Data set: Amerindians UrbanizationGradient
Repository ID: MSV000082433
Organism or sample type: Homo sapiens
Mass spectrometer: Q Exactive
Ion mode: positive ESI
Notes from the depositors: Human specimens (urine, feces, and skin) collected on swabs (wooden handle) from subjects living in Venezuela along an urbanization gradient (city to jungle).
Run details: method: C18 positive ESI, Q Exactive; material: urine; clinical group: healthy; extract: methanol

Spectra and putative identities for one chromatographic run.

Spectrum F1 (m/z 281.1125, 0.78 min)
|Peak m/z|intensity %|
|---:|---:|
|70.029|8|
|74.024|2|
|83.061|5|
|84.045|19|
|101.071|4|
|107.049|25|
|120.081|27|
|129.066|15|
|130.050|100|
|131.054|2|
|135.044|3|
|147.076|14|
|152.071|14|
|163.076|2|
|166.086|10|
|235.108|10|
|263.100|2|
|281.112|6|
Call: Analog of FA 9:4 amide of glutamine; mass difference +1.9793, +O -CH2. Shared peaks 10, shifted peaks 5. That gives C13H16N2O5 ([M+H]+). The scaffold is a hypothesis.
Assigned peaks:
281.112 C13H17N2O5+ precursor
235.108 C12H15N2O3+ (loss of CH2O2)
152.071 C8H10NO2+ (loss of C5H7NO3)
147.076 C5H11N2O3+ (loss of C8H6O2)
135.044 C8H7O2+ (loss of C5H10N2O3)
130.050 C5H8NO3+ (loss of C8H9NO2)
129.066 C5H9N2O2+ (loss of C8H8O3)
120.081 C8H10N+ (loss of C5H7NO5)
107.049 C7H7O+ (loss of C6H10N2O4)
101.071 C4H9N2O+ (loss of C9H8O4)
84.045 C4H6NO+ (loss of C9H11NO4)
83.061 C4H7N2+ (loss of C9H10O5)

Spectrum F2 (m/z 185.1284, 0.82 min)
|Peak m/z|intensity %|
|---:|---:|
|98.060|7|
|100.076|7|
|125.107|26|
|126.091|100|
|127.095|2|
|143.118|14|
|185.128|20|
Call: The ion is C9H17N2O2+. Class: Pyrrolidines.
Assigned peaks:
185.128 C9H17N2O2+ precursor
143.118 C7H15N2O+ (loss of C2H2O)
126.091 C7H12NO+ (loss of C2H5NO)
125.107 C7H13N2+ (loss of C2H4O2)
100.076 C5H10NO+ (loss of C4H7NO)
98.060 C5H8NO+ (loss of C4H9NO)

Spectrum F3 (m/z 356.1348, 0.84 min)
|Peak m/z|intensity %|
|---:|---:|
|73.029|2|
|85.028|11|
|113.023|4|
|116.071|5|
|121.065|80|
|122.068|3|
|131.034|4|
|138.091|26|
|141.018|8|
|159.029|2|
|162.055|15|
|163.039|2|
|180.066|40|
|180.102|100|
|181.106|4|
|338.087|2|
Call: C16H22NO8+; most likely C16H21NO8 as [M+H]+. No structure assigned. Class: Organooxygen compounds.
Assigned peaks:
180.102 C10H14NO2+ (loss of C6H8O6)
180.066 C9H10NO3+ (loss of C7H12O5)
162.055 C9H8NO2+ (loss of C7H14O6)
141.018 C6H5O4+
138.091 C8H12NO+
121.065 C8H9O+
116.071 C5H10NO2+
113.023 C5H5O3+
85.028 C4H5O2+
Possible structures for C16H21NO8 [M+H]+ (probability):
CC(=O)NCCc1ccc(OC2OC(C(=O)O)C(O)C(O)C2O)cc1 (in silico) (0.21)
none of these (0.79)

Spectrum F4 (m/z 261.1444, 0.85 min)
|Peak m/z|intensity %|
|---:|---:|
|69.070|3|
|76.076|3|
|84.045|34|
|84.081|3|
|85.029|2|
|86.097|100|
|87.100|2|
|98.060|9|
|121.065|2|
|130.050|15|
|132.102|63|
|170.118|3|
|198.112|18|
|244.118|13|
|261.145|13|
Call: [M+H]+, C11H20N2O5, CC(C)CC(NC(=O)CCC(N)C(=O)O)C(=O)O, gamma-Glutamylleucine [level 2] No standard was run, so an isomer is possible. Belongs to Carboxylic acids and derivatives.
Assigned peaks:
261.145 C11H21N2O5+ precursor
244.118 C11H18NO5+ (loss of NH3)
198.112 C10H16NO3+ (loss of CH5NO2)
170.118 C9H16NO2+ (loss of C2H5NO3)
132.102 C6H14NO2+ (loss of C5H7NO3)
130.050 C5H8NO3+ (loss of C6H13NO2)
86.097 C5H12N+ (loss of C6H9NO5)
84.045 C4H6NO+ (loss of C7H15NO4)

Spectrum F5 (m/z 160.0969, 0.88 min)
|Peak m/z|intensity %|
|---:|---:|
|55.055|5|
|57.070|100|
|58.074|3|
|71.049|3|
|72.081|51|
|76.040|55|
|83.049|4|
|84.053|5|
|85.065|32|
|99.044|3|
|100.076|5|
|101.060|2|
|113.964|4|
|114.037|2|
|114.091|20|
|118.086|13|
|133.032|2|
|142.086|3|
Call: C7H14NO3+; most likely C7H13NO3 as [M+H]+. No structure assigned. Class: Carboxylic acids and derivatives.
Assigned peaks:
118.086 C5H12NO2+ (loss of C2H2O)
114.091 C6H12NO+ (loss of CH2O2)
100.076 C5H10NO+ (loss of C2H4O2)
85.065 C5H9O+ (loss of C2H5NO2)
83.049 C5H7O+ (loss of C2H7NO2)
76.040 C2H6NO2+ (loss of C5H8O)
72.081 C4H10N+ (loss of C3H4O3)
57.070 C4H9+ (loss of C3H5NO3)
55.055 C4H7+ (loss of C3H7NO3)
Possible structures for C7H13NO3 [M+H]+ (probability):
Gly-C5:0, CCCCC(=O)NCC(=O)O (0.18)
Isovalerylglycine, CC(C)CC(=O)NCC(=O)O (0.08)
none of these (0.74)

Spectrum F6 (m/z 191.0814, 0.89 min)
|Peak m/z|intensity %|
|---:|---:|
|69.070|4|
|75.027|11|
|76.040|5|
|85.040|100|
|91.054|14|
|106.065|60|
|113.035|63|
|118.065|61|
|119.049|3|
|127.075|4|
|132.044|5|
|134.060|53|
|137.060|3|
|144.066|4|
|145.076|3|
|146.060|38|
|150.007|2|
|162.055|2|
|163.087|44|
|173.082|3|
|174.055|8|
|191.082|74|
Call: The ion is C10H11N2O2+.
Assigned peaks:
191.082 C10H11N2O2+ precursor
174.055 C10H8NO2+ (loss of NH3)
163.087 C9H11N2O+ (loss of CO)
146.060 C9H8NO+ (loss of CH3NO)
134.060 C8H8NO+ (loss of C2H3NO)
132.044 C8H6NO+ (loss of C2H5NO)
118.065 C8H8N+ (loss of C2H3NO2)
113.035 C4H5N2O2+ (loss of C6H6)
106.065 C7H8N+ (loss of C3H3NO2)
91.054 C7H7+ (loss of C3H4N2O2)
85.040 C3H5N2O+ (loss of C7H6O)
76.040 C2H6NO2+ (loss of C8H5N)

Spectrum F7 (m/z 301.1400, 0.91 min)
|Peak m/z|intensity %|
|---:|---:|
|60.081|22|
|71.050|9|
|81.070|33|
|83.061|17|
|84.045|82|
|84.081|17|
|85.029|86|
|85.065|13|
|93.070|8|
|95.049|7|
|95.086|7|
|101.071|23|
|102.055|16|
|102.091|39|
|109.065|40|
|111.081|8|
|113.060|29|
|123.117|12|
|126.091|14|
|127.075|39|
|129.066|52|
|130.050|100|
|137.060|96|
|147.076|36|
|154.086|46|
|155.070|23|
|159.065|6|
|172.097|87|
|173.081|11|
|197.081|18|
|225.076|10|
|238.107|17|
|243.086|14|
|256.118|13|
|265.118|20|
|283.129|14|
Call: C13H21N2O6+; most likely C13H20N2O6 as [M+H]+. No structure assigned. Class: Carboxylic acids and derivatives.
Assigned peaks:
283.129 C13H19N2O5+ (loss of H2O)
265.118 C13H17N2O4+ (loss of 2 H2O)
256.118 C12H18NO5+ (loss of CH3NO)
243.086 C11H15O6+ (loss of C2H6N2)
238.107 C12H16NO4+ (loss of CH5NO2)
225.076 C11H13O5+ (loss of C2H8N2O)
197.081 C10H13O4+ (loss of C3H8N2O2)
173.081 C8H13O4+ (loss of C5H8N2O2)
172.097 C8H14NO3+ (loss of C5H7NO3)
159.065 C7H11O4+ (loss of C6H10N2O2)
155.070 C8H11O3+ (loss of C5H10N2O3)
154.086 C8H12NO2+ (loss of C5H9NO4)
147.076 C5H11N2O3+ (loss of C8H10O3)
137.060 C8H9O2+ (loss of C5H12N2O4)
130.050 C5H8NO3+ (loss of C8H13NO3)
129.066 C5H9N2O2+ (loss of C8H12O4)
127.075 C7H11O2+ (loss of C6H10N2O4)
126.091 C7H12NO+ (loss of C6H9NO5)
123.117 C9H15+ (loss of C4H6N2O6)
113.060 C6H9O2+ (loss of C7H12N2O4)
111.081 C7H11O+ (loss of C6H10N2O5)
109.065 C7H9O+ (loss of C6H12N2O5)
102.091 C5H12NO+ (loss of C8H9NO5)
102.055 C4H8NO2+ (loss of C9H13NO4)
101.071 C4H9N2O+
95.086 C7H11+
95.049 C6H7O+
93.070 C7H9+
85.065 C5H9O+
85.029 C4H5O2+
84.081 C5H10N+
84.045 C4H6NO+
83.061 C4H7N2+
81.070 C6H9+
71.050 C4H7O+
60.081 C3H10N+

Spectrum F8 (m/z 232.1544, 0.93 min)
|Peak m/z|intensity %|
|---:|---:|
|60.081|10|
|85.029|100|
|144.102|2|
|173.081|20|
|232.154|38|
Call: CAR 4:0, C11H21NO4, [M+H]+; acylcarnitine by its class-specific fragments.
Assigned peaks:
232.154 C11H22NO4+ precursor
173.081 C8H13O4+ (loss of C3H9N)
85.029 C4H5O2+ (loss of C7H17NO2)
60.081 C3H10N+ (loss of C8H12O4)

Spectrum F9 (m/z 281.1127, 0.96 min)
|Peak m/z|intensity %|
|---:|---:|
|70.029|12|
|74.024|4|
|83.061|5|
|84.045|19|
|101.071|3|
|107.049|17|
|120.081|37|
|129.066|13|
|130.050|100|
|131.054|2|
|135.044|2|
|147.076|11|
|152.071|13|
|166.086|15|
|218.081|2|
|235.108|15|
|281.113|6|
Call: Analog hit: FA 9:4 amide of glutamine | [M+H]+ | delta +1.9793 | +O -CH2. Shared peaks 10, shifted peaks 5. That gives C13H16N2O5 ([M+H]+). The scaffold is a hypothesis.
Assigned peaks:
281.113 C13H17N2O5+ precursor
235.108 C12H15N2O3+ (loss of CH2O2)
152.071 C8H10NO2+ (loss of C5H7NO3)
147.076 C5H11N2O3+ (loss of C8H6O2)
135.044 C8H7O2+ (loss of C5H10N2O3)
130.050 C5H8NO3+ (loss of C8H9NO2)
129.066 C5H9N2O2+ (loss of C8H8O3)
120.081 C8H10N+ (loss of C5H7NO5)
107.049 C7H7O+ (loss of C6H10N2O4)
101.071 C4H9N2O+ (loss of C9H8O4)
84.045 C4H6NO+ (loss of C9H11NO4)
83.061 C4H7N2+ (loss of C9H10O5)

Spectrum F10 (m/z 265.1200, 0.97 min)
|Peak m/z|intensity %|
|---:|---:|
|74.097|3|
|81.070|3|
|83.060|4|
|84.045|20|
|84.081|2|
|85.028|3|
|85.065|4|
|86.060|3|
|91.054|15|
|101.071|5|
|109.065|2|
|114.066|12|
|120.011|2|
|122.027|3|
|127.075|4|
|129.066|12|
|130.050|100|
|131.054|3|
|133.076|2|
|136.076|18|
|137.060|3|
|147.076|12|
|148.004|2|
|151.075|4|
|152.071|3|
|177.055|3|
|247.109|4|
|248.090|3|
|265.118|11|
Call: Tentative: Phenylacetylglutamine (C13H16N2O4, [M+H]+), NC(=O)CCC(NC(=O)Cc1ccccc1)C(=O)O, or a close isomer. Belongs to Organic acids and derivatives / Carboxylic acids and derivatives. May be an in-source fragment of F7.
Assigned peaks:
265.118 C13H17N2O4+ precursor
247.109 C13H15N2O3+ (loss of H2O)
147.076 C5H11N2O3+ (loss of C8H6O)
136.076 C8H10NO+ (loss of C5H7NO3)
130.050 C5H8NO3+ (loss of C8H9NO)
129.066 C5H9N2O2+ (loss of C8H8O2)
101.071 C4H9N2O+ (loss of C9H8O3)
91.054 C7H7+ (loss of C6H10N2O4)
84.045 C4H6NO+ (loss of C9H11NO3)
83.060 C4H7N2+ (loss of C9H10O4)

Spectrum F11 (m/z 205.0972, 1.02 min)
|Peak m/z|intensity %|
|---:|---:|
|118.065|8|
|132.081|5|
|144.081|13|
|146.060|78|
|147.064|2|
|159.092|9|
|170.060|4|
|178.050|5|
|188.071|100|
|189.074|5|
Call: [M+H]+ of Tryptophan (C11H12N2O2); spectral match. c1(CC(N)C(=O)O)c[nH]c2ccccc12 Ambiguous: O=C(O)CNCc1c[nH]c2ccccc12 fits too. Class: Organoheterocyclic compounds / Indoles and derivatives.
Assigned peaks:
188.071 C11H10NO2+ (loss of NH3)
170.060 C11H8NO+ (loss of H2O + NH3)
159.092 C10H11N2+ (loss of CH2O2)
146.060 C9H8NO+ (loss of C2H5NO)
144.081 C10H10N+ (loss of CH3NO2)
132.081 C9H10N+ (loss of C2H3NO2)
118.065 C8H8N+ (loss of C3H5NO2)

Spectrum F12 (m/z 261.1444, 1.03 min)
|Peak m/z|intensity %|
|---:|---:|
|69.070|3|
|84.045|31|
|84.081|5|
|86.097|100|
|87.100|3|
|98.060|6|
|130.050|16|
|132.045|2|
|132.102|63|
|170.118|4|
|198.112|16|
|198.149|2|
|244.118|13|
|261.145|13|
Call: Level 2: gamma-Glutamylleucine | C11H20N2O5 | [M+H]+ | N(C(=O)CCC(N)C(=O)O)C(CC(C)C)C(=O)O No standard was run, so an isomer is possible. Belongs to Organic acids and derivatives > Carboxylic acids and derivatives.
Assigned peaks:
261.145 C11H21N2O5+ precursor
244.118 C11H18NO5+ (loss of NH3)
198.112 C10H16NO3+ (loss of CH5NO2)
170.118 C9H16NO2+ (loss of C2H5NO3)
132.102 C6H14NO2+ (loss of C5H7NO3)
130.050 C5H8NO3+ (loss of C6H13NO2)
86.097 C5H12N+ (loss of C6H9NO5)
84.045 C4H6NO+ (loss of C7H15NO4)

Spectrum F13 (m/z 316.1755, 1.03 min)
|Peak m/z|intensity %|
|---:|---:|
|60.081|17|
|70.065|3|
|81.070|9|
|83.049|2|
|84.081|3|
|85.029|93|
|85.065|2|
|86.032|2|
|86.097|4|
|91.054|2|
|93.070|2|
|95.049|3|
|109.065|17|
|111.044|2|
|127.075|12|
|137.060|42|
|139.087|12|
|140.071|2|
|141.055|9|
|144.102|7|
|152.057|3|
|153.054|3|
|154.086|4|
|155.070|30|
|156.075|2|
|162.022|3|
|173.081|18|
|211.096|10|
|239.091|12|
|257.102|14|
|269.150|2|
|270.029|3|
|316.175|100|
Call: Level 3: CAR 8:2;O2 | C15H25NO6 | [M+H]+.
Assigned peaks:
316.175 C15H26NO6+ precursor
257.102 C12H17O6+ (loss of C3H9N)
239.091 C12H15O5+ (loss of C3H11NO)
211.096 C11H15O4+ (loss of C4H11NO2)
173.081 C8H13O4+ (loss of C7H13NO2)
155.070 C8H11O3+ (loss of C7H15NO3)
154.086 C8H12NO2+ (loss of C7H14O4)
144.102 C7H14NO2+ (loss of C8H12O4)
141.055 C7H9O3+ (loss of C8H17NO3)
137.060 C8H9O2+ (loss of C7H17NO4)
127.075 C7H11O2+ (loss of C8H15NO4)
109.065 C7H9O+
85.029 C4H5O2+
81.070 C6H9+
60.081 C3H10N+

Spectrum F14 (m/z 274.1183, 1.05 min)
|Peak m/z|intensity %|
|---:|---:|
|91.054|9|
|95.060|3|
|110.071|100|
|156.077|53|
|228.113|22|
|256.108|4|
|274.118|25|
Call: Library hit: O=C(Cc1ccccc1)NC(Cc1cnc[nH]1)C(=O)O; C14H15N3O3; [M+H]+. A positional isomer or stereoisomer could give the same spectrum.
Assigned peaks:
274.118 C14H16N3O3+ precursor
256.108 C14H14N3O2+ (loss of H2O)
228.113 C13H14N3O+ (loss of CH2O2)
156.077 C6H10N3O2+ (loss of C8H6O)
110.071 C5H8N3+ histidine immonium
95.060 C5H7N2+ (loss of C9H9NO3)
91.054 C7H7+ benzyl/tropylium

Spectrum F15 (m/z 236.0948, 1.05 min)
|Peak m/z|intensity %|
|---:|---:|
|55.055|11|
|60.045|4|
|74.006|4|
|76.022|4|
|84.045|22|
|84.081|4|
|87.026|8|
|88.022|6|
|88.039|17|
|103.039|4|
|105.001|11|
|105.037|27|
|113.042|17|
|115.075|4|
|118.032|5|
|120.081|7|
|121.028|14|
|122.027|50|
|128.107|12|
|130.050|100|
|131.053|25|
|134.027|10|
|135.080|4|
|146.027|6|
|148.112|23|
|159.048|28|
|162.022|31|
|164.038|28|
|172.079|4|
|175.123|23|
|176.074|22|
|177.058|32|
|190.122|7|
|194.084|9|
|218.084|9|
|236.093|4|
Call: C9H18NO4S+; most likely C9H17NO4S as [M+H]+. No structure assigned. Class: Carboxylic acids and derivatives.
Assigned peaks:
236.093 C9H18NO4S+ precursor
218.084 C9H16NO3S+ (loss of H2O)
194.084 C7H16NO3S+ (loss of C2H2O)
177.058 C7H13O3S+ (loss of C2H5NO)
176.074 C7H14NO2S+ (loss of C2H4O2)
172.079 C8H14NOS+ (loss of CH2O2 + H2O)
164.038 C5H10NO3S+ (loss of C4H8O)
162.022 C5H8NO3S+ (loss of C4H10O)
159.048 C7H11O2S+ (loss of C2H7NO2)
146.027 C5H8NO2S+ (loss of C4H10O2)
134.027 C4H8NO2S+ (loss of C5H10O2)
130.050 C5H8NO3+ (loss of C4H10OS)
128.107 C7H14NO+ (loss of C2H4O3S)
122.027 C3H8NO2S+ (loss of C6H10O2)
121.028 C7H5O2+ (loss of C2H13NO2S)
120.081 C8H10N+ (loss of CH8O4S)
118.032 C4H8NOS+ (loss of C5H10O3)
115.075 C6H11O2+ (loss of C3H7NO2S)
113.042 C6H9S+ (loss of C3H9NO4)
105.037 C4H9OS+ (loss of C5H9NO3)
105.001 C3H5O2S+ (loss of C6H13NO2)
103.039 C4H7O3+ (loss of C5H11NOS)
88.039 C3H6NO2+ (loss of C6H12O2S)
88.022 C3H6NS+ (loss of C6H12O4)
87.026 C4H7S+ (loss of C5H11NO4)
84.081 C5H10N+ (loss of C4H8O4S)
84.045 C4H6NO+ (loss of C5H12O3S)
74.006 C2H4NS+ (loss of C7H14O4)
60.045 C2H6NO+ (loss of C7H12O3S)
55.055 C4H7+ (loss of C5H11NO4S)
Possible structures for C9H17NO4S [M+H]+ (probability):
2-acetamido-3-(4-hydroxybutan-2-ylsulfanyl)propanoic acid, CC(=O)NC(CSC(C)CCO)C(=O)O (0.12)
CC(=O)NC(CSCC(C)CO)C(=O)O (0.05)
none of these (0.83)

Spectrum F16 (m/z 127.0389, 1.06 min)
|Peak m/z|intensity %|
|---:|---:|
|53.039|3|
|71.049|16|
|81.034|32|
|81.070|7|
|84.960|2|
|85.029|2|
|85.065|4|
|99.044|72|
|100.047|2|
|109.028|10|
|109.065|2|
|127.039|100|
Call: The ion is C6H7O3+.
Assigned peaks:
127.039 C6H7O3+ precursor
109.028 C6H5O2+ (loss of H2O)
99.044 C5H7O2+ (loss of CO)
81.034 C5H5O+ (loss of CH2O2)
71.049 C4H7O+ (loss of C2O2)

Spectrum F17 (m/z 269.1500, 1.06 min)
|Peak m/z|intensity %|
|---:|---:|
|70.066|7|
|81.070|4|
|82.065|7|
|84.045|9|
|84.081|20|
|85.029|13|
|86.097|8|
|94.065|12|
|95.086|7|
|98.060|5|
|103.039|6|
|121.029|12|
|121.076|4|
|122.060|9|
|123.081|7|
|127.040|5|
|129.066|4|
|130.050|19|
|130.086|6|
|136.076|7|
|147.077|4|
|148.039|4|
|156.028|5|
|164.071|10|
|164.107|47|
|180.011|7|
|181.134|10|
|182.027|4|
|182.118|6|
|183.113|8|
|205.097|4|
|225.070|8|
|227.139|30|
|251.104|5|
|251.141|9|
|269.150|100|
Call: Ion formula probably C13H21N2O4+.
Assigned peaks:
269.150 C13H21N2O4+ precursor
227.139 C11H19N2O3+ (loss of C2H2O)
205.097 C11H13N2O2+ (loss of C2H8O2)
183.113 C9H15N2O2+ (loss of C4H6O2)
182.118 C10H16NO2+ (loss of C3H5NO2)
181.134 C10H17N2O+ (loss of C3H4O3)
164.107 C10H14NO+ (loss of C3H7NO3)
164.071 C9H10NO2+ (loss of C4H11NO2)
147.077 C5H11N2O3+ (loss of C8H10O)
136.076 C8H10NO+ (loss of C5H11NO3)
130.086 C6H12NO2+ (loss of C7H9NO2)
130.050 C5H8NO3+ (loss of C8H13NO)
129.066 C5H9N2O2+ (loss of C8H12O2)
127.040 C6H7O3+ (loss of C7H14N2O)
123.081 C8H11O+ (loss of C5H10N2O3)
122.060 C7H8NO+ (loss of C6H13NO3)
121.076 C7H9N2+ (loss of C6H12O4)
121.029 C7H5O2+ (loss of C6H16N2O2)
103.039 C4H7O3+ (loss of C9H14N2O)
98.060 C5H8NO+ (loss of C8H13NO3)
95.086 C7H11+ (loss of C6H10N2O4)
94.065 C6H8N+ (loss of C7H13NO4)
86.097 C5H12N+ (loss of C8H9NO4)
85.029 C4H5O2+ (loss of C9H16N2O2)
84.081 C5H10N+ (loss of C8H11NO4)
84.045 C4H6NO+ (loss of C9H15NO3)
82.065 C5H8N+ (loss of C8H13NO4)
81.070 C6H9+ (loss of C7H12N2O4)
70.066 C4H8N+ (loss of C9H13NO4)

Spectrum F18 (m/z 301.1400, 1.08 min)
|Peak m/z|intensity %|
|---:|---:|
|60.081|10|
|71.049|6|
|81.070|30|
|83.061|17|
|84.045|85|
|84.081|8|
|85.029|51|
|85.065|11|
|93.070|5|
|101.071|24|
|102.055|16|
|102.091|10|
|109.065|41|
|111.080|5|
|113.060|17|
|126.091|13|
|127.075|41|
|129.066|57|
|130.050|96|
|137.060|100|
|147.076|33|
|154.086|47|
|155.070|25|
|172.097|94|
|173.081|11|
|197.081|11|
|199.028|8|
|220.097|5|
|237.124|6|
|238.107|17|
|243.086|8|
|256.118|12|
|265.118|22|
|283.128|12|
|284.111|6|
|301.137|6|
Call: C13H21N2O6+; most likely C13H20N2O6 as [M+H]+. No structure assigned. Class: Carboxylic acids and derivatives.
Assigned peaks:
301.137 C13H21N2O6+ precursor
283.128 C13H19N2O5+ (loss of H2O)
265.118 C13H17N2O4+ (loss of 2 H2O)
256.118 C12H18NO5+ (loss of CH3NO)
243.086 C11H15O6+ (loss of C2H6N2)
238.107 C12H16NO4+ (loss of CH5NO2)
237.124 C12H17N2O3+ (loss of CH2O2 + H2O)
220.097 C12H14NO3+ (loss of CH7NO3)
197.081 C10H13O4+ (loss of C3H8N2O2)
173.081 C8H13O4+ (loss of C5H8N2O2)
172.097 C8H14NO3+ (loss of C5H7NO3)
155.070 C8H11O3+ (loss of C5H10N2O3)
154.086 C8H12NO2+ (loss of C5H9NO4)
147.076 C5H11N2O3+ (loss of C8H10O3)
137.060 C8H9O2+ (loss of C5H12N2O4)
130.050 C5H8NO3+ (loss of C8H13NO3)
129.066 C5H9N2O2+ (loss of C8H12O4)
127.075 C7H11O2+ (loss of C6H10N2O4)
126.091 C7H12NO+ (loss of C6H9NO5)
113.060 C6H9O2+ (loss of C7H12N2O4)
111.080 C7H11O+ (loss of C6H10N2O5)
109.065 C7H9O+ (loss of C6H12N2O5)
102.091 C5H12NO+ (loss of C8H9NO5)
102.055 C4H8NO2+ (loss of C9H13NO4)
101.071 C4H9N2O+
93.070 C7H9+
85.065 C5H9O+
85.029 C4H5O2+
84.081 C5H10N+
84.045 C4H6NO+
83.061 C4H7N2+
81.070 C6H9+
71.049 C4H7O+
60.081 C3H10N+
